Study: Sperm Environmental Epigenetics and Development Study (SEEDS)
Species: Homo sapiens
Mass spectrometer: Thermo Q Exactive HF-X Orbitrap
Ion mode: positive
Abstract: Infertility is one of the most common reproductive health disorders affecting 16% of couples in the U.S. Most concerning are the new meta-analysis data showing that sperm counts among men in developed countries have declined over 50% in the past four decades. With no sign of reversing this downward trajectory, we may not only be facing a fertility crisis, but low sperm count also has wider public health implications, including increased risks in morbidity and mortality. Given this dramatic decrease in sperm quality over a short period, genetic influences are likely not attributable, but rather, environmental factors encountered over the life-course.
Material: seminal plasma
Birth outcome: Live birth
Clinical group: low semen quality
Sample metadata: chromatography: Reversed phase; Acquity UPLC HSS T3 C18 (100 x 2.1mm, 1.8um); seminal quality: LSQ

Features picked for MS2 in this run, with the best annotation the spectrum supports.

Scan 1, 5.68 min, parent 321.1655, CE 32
321.162 369 [precursor]
275.163 174
259.076 119
249.053 42
162.076 999 [C6H12NO4+]
132.066 198 [C5H10NO3+]
116.071 135 [C5H10NO2+]
88.039 143 [C3H6NO2+]
86.059 43 [C4H8NO+]
84.081 43 [C5H10N+]
Assignment: Best ion formula, uncertain: C13H25N2O7+.

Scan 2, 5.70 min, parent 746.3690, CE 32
746.369 562 [precursor]
532.273 999
416.177 135
403.230 121
287.135 90 [C11H19N4O5+]
274.187 69 [C11H24N5O3+]
269.124 44
259.092 113 [C10H15N2O6+]
256.177 92 [C11H22N5O2+]
241.131 146 [C12H19NO4+•]
241.081 53
239.150 340 [C11H19N4O2+]
215.103 152 [C9H15N2O4+]
197.128 43 [C10H17N2O2+]
187.108 242 [C8H15N2O3+]
169.098 66 [C8H13N2O2+]
115.087 136 [C5H11N2O+]
113.071 57 [C5H9N2O+]
112.087 130 [C5H10N3+]
72.081 562 [C4H10N+]
70.065 184 [C4H8N+]
55.055 44 [C4H7+]
Assignment: C30H52N9O13+; most likely C30H51N9O13 as [M+H]+. No structure assigned. Likely class: Carboxylic acids and derivatives.
Candidates for C30H51N9O13 [M+H]+, with the chance of each: CC(C)C(N)C(=O)NC(CC(=O)O)C(=O)NC(C(=O)NC(CCCNC(=N)N)C(=O)NC(CCC(=O)O)C(=O)NC(CCC(=O)O)C(=O)O)C(C)C (in silico): 13% | other: 87%

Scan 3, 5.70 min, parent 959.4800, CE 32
959.480 999 [precursor]
532.273 558
428.214 63
416.177 99
403.229 67
313.187 49
287.135 64
259.092 75 [C10H15N2O6+]
256.177 51 [C11H22N5O2+]
241.131 100 [C12H19NO4+•]
239.150 217 [C11H19N4O2+]
215.102 81 [C9H15N2O4+]
214.118 270 [C9H16N3O3+]
187.108 133 [C8H15N2O3+]
186.124 616 [C8H16N3O2+]
169.098 142 [C8H13N2O2+]
141.102 116 [C7H13N2O+]
127.087 89 [C6H11N2O+]
115.087 92 [C5H11N2O+]
112.087 100 [C5H10N3+]
72.081 463 [C4H10N+]
70.065 128 [C4H8N+]
Assignment: C39H67N12O16+; most likely C39H66N12O16 as [M+H]+. No structure assigned.

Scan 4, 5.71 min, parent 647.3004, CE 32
647.300 999 [precursor]
532.273 483 [C21H38N7O9+]
518.256 53 [C20H36N7O9+]
416.177 150
403.230 88
371.204 92
287.135 88 [C11H19N4O5+]
274.187 51 [C11H24N5O3+]
269.124 51
259.093 89 [C10H15N2O6+]
256.177 50 [C11H22N5O2+]
241.130 150 [C10H17N4O3+]
239.150 182 [C11H19N4O2+]
215.102 118 [C9H15N2O4+]
187.108 595 [C8H15N2O3+]
142.086 82 [C7H12NO2+]
127.087 74 [C6H11N2O+]
115.087 176 [C5H11N2O+]
112.087 189 [C5H10N3+]
84.044 55 [C4H6NO+]
72.081 244 [C4H10N+]
70.065 248 [C4H8N+]
Assignment: C25H43N8O12+; most likely C25H42N8O12 as [M+H]+. No structure assigned.
Candidates for C25H42N8O12 [M+H]+, with the chance of each: CC(C)C(NC(=O)C(N)CC(=O)O)C(=O)NC(CCCNC(=N)N)C(=O)NC(CCC(=O)O)C(=O)NC(CCC(=O)O)C(=O)O (in silico): 20% | other: 80%

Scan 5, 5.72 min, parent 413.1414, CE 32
281.099 928 [C10H13N6O4+ from *n1cnc2c(NC(=O)NC(C(=O)O)C(C)O)ncnc21]
162.041 807 [C6H4N5O+]
136.062 999 [C5H6N5+ protonated adenine]
120.066 149 [C4H10NO3+ from *NC(C(=O)O)C(C)O]
Assignment: Level 2: N6-Threonylcarbamoyladenosine | C15H20N6O8 | [M+H]+ | CC(O)C(NC(=O)Nc1ncnc2c1ncn2C1OC(CO)C(O)C1O)C(=O)O
